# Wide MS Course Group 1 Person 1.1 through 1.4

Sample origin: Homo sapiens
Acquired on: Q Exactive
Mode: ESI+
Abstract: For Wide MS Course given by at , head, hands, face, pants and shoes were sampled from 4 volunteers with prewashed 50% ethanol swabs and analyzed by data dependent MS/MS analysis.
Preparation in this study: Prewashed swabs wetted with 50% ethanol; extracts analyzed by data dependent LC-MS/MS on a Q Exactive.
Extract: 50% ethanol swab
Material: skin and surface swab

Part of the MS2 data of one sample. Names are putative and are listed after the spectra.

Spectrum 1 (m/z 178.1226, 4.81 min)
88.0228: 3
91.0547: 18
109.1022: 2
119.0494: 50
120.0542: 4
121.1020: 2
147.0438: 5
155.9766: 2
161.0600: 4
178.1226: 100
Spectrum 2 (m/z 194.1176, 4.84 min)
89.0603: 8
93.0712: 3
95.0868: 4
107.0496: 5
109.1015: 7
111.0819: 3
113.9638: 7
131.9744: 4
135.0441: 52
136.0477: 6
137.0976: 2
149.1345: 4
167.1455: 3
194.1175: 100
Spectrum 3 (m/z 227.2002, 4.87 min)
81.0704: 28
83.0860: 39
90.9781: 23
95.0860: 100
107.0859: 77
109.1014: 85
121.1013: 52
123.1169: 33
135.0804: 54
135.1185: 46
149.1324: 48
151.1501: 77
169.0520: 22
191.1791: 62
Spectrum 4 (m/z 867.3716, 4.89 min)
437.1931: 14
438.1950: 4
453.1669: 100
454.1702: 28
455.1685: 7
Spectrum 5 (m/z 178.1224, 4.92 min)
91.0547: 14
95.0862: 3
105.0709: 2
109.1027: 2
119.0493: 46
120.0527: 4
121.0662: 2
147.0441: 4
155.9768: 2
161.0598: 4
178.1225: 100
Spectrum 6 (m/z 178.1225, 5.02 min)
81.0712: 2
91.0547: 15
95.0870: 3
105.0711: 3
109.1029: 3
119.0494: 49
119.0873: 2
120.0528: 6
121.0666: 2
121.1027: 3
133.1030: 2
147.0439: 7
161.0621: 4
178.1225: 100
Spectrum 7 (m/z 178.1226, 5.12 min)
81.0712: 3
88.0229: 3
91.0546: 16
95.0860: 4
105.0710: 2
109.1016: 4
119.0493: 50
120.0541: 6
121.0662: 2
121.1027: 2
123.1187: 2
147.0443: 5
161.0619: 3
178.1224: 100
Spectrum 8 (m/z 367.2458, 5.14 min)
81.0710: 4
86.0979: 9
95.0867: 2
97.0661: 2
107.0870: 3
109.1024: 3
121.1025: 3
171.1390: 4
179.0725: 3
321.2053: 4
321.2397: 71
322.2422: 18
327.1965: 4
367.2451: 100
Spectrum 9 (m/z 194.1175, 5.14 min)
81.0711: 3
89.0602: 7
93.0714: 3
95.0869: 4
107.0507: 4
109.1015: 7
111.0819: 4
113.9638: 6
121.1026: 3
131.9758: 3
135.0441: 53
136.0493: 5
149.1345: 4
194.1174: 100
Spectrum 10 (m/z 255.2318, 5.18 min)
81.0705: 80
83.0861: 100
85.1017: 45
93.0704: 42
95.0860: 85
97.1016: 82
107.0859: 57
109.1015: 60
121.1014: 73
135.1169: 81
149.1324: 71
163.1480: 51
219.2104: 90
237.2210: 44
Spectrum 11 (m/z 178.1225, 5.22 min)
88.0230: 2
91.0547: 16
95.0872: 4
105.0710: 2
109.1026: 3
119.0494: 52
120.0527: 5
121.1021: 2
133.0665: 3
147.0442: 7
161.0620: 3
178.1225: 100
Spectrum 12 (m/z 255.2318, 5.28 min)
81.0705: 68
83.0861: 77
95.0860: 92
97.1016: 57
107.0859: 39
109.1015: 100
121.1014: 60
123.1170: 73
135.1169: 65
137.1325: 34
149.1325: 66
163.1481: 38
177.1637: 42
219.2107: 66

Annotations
1 (178.1226): Ion formula C11H16NO+; adduct and structure open.
Fragment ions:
  178.1226: precursor
  119.0494: C8H7O+
  91.0547: C7H7+
2 (194.1176): Ion formula C11H16NO2+; adduct and structure open.
Fragment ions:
  194.1175: precursor
  135.0441: C8H7O2+
  109.1015: C8H13+
  107.0496: C7H7O+
3 (227.2002): C14H27O2+; most likely C14H26O2 as [M+H]+. No structure assigned.
Fragment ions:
  191.1791: C14H23+
  149.1324: C11H17+
  123.1169: C9H15+
  121.1013: C9H13+
  109.1014: C8H13+
  107.0859: C8H11+
  95.0860: C7H11+
  83.0860: C6H11+
  81.0704: C6H9+
4 (867.3716): No annotation.
5 (178.1224): Ion formula C11H16NO+; adduct and structure open.
Fragment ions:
  178.1225: precursor
  119.0493: C8H7O+
  95.0862: C7H11+
  91.0547: C7H7+
6 (178.1225): Ion formula C11H16NO+; adduct and structure open.
Fragment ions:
  178.1225: precursor
  119.0494: C8H7O+
  105.0711: C8H9+
  91.0547: C7H7+
7 (178.1226): Ion formula C11H16NO+; adduct and structure open.
Fragment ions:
  178.1224: precursor
  119.0493: C8H7O+
  109.1016: C8H13+
  95.0860: C7H11+
  91.0546: C7H7+
8 (367.2458): Unknown.
9 (194.1175): Ion formula C11H16NO2+; adduct and structure open.
Fragment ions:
  194.1174: precursor
  135.0441: C8H7O2+
  109.1015: C8H13+
  81.0711: C6H9+
10 (255.2318): Ion formula C16H31O2+; adduct and structure open. Class: Fatty Acyls.
Fragment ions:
  237.2210: C16H29O+
  219.2104: C16H27+
  135.1169: C10H15+
  121.1014: C9H13+
  109.1015: C8H13+
  107.0859: C8H11+
  97.1016: C7H13+
  95.0860: C7H11+
  93.0704: C7H9+
  85.1017: C6H13+
  83.0861: C6H11+
  81.0705: C6H9+
11 (178.1225): Ion formula C11H16NO+; adduct and structure open.
Fragment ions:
  178.1225: precursor
  119.0494: C8H7O+
  91.0547: C7H7+
12 (255.2318): Ion formula C16H31O2+; adduct and structure open.
Fragment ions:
  219.2107: C16H27+
  177.1637: C13H21+
  137.1325: C10H17+
  135.1169: C10H15+
  123.1170: C9H15+
  121.1014: C9H13+
  109.1015: C8H13+
  107.0859: C8H11+
  97.1016: C7H13+
  95.0860: C7H11+
  83.0861: C6H11+
  81.0705: C6H9+
